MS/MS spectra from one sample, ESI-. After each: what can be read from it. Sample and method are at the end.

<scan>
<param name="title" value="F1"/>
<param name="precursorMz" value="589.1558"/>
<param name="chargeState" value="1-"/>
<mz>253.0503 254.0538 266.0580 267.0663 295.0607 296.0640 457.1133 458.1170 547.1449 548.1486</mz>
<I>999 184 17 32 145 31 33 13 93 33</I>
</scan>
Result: Ion C28H29O14-, likely [M-H]- of C28H30O14; structure open. Retention 3230 s. CE 35.
Peaks: 547.1449 = C26H27O13- (loss of C2H2O) | 295.0607 = C17H11O5- | 253.0503 = C15H9O4-

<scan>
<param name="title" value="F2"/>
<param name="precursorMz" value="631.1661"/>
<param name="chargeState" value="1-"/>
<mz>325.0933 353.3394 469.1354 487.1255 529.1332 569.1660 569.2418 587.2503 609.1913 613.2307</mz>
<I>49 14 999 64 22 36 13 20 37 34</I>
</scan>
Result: Best ion formula, uncertain: C30H31O15-. Retention 3259 s. CE 35.
Ranked candidates for C30H32O15 [M-H]-: COc1cc(C=CC(=O)OCC2(O)COC(OCC3OC(Oc4cc5ccccc5oc4=O)C(O)C(O)C3O)C2O)ccc1O: 0.10 | something else: 0.90
Peaks: 487.1255 = C24H23O11- | 469.1354 = C21H25O12- | 325.0933 = C15H17O8-

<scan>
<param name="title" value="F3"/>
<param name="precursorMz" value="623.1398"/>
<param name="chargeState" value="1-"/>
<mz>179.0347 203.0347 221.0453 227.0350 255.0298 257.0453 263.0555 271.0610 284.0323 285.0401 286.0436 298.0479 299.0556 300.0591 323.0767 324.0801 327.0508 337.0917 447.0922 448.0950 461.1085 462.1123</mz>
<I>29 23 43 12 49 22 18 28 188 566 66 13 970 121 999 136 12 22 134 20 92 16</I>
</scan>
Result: Ion formula C31H27O14-; adduct and structure open. Likely class: Flavonoids. Retention 3298 s. CE 35.
Peaks: 461.1085 = C22H21O11- | 447.0922 = C21H19O11- | 323.0767 = C15H15O8- | 299.0556 = C16H11O6- | 285.0401 = C15H9O6- | 284.0323 = C15H8O6-• | 221.0453 = C11H9O5-

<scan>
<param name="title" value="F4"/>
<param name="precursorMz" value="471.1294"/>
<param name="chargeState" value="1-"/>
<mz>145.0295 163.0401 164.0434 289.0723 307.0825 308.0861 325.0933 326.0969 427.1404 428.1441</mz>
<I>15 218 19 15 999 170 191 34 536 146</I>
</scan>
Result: Ion formula C24H23O10-; adduct and structure open. Retention 3317 s. CE 35.
Peaks: 427.1404 = C23H23O8- (loss of CO2) | 325.0933 = C15H17O8- | 307.0825 = C15H15O7- | 163.0401 = C9H7O3-

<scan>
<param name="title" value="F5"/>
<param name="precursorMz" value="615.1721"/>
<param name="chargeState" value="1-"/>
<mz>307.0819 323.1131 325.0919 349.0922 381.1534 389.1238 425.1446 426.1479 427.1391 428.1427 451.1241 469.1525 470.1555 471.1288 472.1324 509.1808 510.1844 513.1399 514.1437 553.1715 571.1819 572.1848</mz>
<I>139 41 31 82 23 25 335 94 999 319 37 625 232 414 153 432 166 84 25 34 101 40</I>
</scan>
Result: Ion C30H31O14-, likely [M-H]- of C30H32O14; structure open. Retention 3346 s. CE 35.
Peaks: 571.1819 = C29H31O12- (loss of CO2) | 513.1399 = C26H25O11- | 509.1808 = C28H29O9- | 471.1288 = C24H23O10- | 469.1525 = C25H25O9- | 427.1391 = C23H23O8- | 425.1446 = C20H25O10- | 349.0922 = C17H17O8- | 323.1131 = C16H19O7- | 307.0819 = C15H15O7-

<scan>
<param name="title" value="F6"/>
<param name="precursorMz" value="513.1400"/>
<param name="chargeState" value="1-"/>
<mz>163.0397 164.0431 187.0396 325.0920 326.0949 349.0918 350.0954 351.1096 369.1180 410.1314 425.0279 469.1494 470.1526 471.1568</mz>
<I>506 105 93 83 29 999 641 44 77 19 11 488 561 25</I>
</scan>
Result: Ion formula C26H25O11-; adduct and structure open. Retention 3355 s. CE 35.
Peaks: 469.1494 = C25H25O9- (loss of CO2) | 351.1096 = C17H19O8- | 350.0954 = C24H14O3-• | 349.0918 = C17H17O8- | 325.0920 = C15H17O8- | 187.0396 = C11H7O3- | 163.0397 = C9H7O3-

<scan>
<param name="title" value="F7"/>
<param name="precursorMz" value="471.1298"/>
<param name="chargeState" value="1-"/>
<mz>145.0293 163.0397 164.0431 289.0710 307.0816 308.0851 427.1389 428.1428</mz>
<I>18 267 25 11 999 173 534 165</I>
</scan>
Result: Ion formula C24H23O10-; adduct and structure open. Retention 3375 s. CE 35.
Peaks: 427.1389 = C23H23O8- (loss of CO2) | 307.0816 = C15H15O7- | 163.0397 = C9H7O3-

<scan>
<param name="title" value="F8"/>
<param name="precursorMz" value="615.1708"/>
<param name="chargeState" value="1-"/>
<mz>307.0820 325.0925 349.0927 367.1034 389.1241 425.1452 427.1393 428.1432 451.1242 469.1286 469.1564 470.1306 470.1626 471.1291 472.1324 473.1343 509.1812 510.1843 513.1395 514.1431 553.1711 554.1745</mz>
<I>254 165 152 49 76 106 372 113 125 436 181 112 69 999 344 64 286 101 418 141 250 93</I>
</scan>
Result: Ion C30H31O14-, likely [M-H]- of C30H32O14; structure open. Retention 3394 s. CE 35.
Ranked candidates for C30H32O14 [M-H]-: CC(O)(CC(=O)O)CC(=O)OCC1OC(OC(=O)C=Cc2ccc(O)cc2)C(OC(=O)C=Cc2ccc(O)cc2)C(O)C1O (in silico): 0.13 | something else: 0.87
Peaks: 553.1711 = C29H29O11- (loss of CH2O3) | 513.1395 = C26H25O11- | 509.1812 = C28H29O9- | 471.1291 = C24H23O10- | 469.1286 = C28H21O7- | 451.1242 = C21H23O11- | 427.1393 = C23H23O8- | 425.1452 = C20H25O10- | 389.1241 = C20H21O8- | 367.1034 = C17H19O9- | 349.0927 = C17H17O8- | 325.0925 = C15H17O8- | 307.0820 = C15H15O7-

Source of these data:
Listed for the study as a whole: Petroselinum crispum, blank sample
Mass spectrometer: LTQ-FT (Thermo Fisher Scientific)
Sample metadata: tissue: shoot; cultivar: Paramount; organism: Petroselinum crispum
Project: LC-MS analysis of parsley
Repository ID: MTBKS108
